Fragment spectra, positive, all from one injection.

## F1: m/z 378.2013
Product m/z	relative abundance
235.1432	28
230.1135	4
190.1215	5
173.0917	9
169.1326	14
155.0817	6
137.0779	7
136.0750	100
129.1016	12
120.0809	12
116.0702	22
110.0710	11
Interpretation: Likely formula C19H27N3O5 ([M+H]+, ion C19H28N3O5+). Confidence 0.95. Eluted at 3.8 min.
Assigned peaks: 230.1135 = C9H16N3O4+ (C10H12O lost) | 173.0917 = C7H13N2O3+ | 155.0817 = C7H11N2O2+ | 136.0750 = C8H10NO+ | 129.1016 = C6H13N2O+ | 120.0809 = C8H10N+ | 116.0702 = C5H10NO2+ | 110.0710 = C5H8N3+

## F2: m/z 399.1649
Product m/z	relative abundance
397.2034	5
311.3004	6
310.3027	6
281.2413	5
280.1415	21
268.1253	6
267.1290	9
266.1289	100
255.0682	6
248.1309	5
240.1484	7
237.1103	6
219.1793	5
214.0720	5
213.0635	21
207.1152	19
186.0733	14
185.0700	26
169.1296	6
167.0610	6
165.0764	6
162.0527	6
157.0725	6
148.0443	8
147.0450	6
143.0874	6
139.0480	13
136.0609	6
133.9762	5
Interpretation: Likely formula C20H22N4O5 ([M+H]+, ion C20H23N4O5+). Likely class: Carboxylic acids and derivatives. Confidence 0.93. Eluted at 8.3 min.
Ranked candidates for C20H22N4O5 [M+H]+: CC(C)C(NC(=O)c1cc2c(cn1)[nH]c1ccccc12)C(=O)NC(CO)C(=O)O (in silico): 0.22 | none of these: 0.78
Assigned peaks: 280.1415 = C14H20N2O4+• | 266.1289 = C16H16N3O+ (C4H7NO4 lost) | 214.0720 = C9H12NO5+ (C11H11N3 lost) | 213.0635 = C9H11NO5+• | 167.0610 = C11H7N2+ | 157.0725 = C5H9N4O2+ | 147.0450 = C9H7O2+ | 136.0609 = C4H10NO4+

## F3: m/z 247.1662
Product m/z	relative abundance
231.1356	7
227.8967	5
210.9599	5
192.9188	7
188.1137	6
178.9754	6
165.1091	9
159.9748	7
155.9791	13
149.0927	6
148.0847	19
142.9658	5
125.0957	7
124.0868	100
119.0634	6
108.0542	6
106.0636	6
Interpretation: Ion formula C12H19N6+; adduct and structure open. Another ion of the same compound would help confirm this. Confidence 0.95. Eluted at 13.1 min.
Assigned peaks: 231.1356 = C11H15N6+ (CH4 lost) | 124.0868 = C6H10N3+ (C6H9N3 lost)

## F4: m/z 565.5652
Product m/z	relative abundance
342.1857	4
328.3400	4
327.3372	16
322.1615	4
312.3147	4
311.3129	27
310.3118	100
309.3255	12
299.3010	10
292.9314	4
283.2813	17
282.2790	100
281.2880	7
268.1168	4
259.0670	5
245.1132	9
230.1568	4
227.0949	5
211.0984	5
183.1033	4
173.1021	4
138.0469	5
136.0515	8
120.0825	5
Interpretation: Likely formula C36H72N2O2 ([M+H]+, ion C36H73N2O2+). Confidence 0.95. Eluted at 9.1 min.
Ranked candidates for C36H72N2O2 [M+H]+: N-[2-(hexadecanoylamino)ethyl]octadecanamide, CCCCCCCCCCCCCCCCCC(=O)NCCNC(=O)CCCCCCCCCCCCCCC: 0.62 | none of these: 0.38
Assigned peaks: 327.3372 = C20H43N2O+ | 310.3118 = C20H40NO+ | 309.3255 = C20H41N2+ | 282.2790 = C18H36NO+

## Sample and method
Sample origin: Staphylococcus aureus
Mass spectrometer: maXis
Study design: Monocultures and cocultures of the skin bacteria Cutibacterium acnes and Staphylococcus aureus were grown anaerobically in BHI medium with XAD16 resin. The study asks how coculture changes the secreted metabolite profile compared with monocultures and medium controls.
Setting: anaerobic
Medium: BHI with XAD16
Material: culture XAD16 extract
Method: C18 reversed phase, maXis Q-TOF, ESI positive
Strain: JE2
Extract: methanol-water (4:1)
Treatment: monoculture
Data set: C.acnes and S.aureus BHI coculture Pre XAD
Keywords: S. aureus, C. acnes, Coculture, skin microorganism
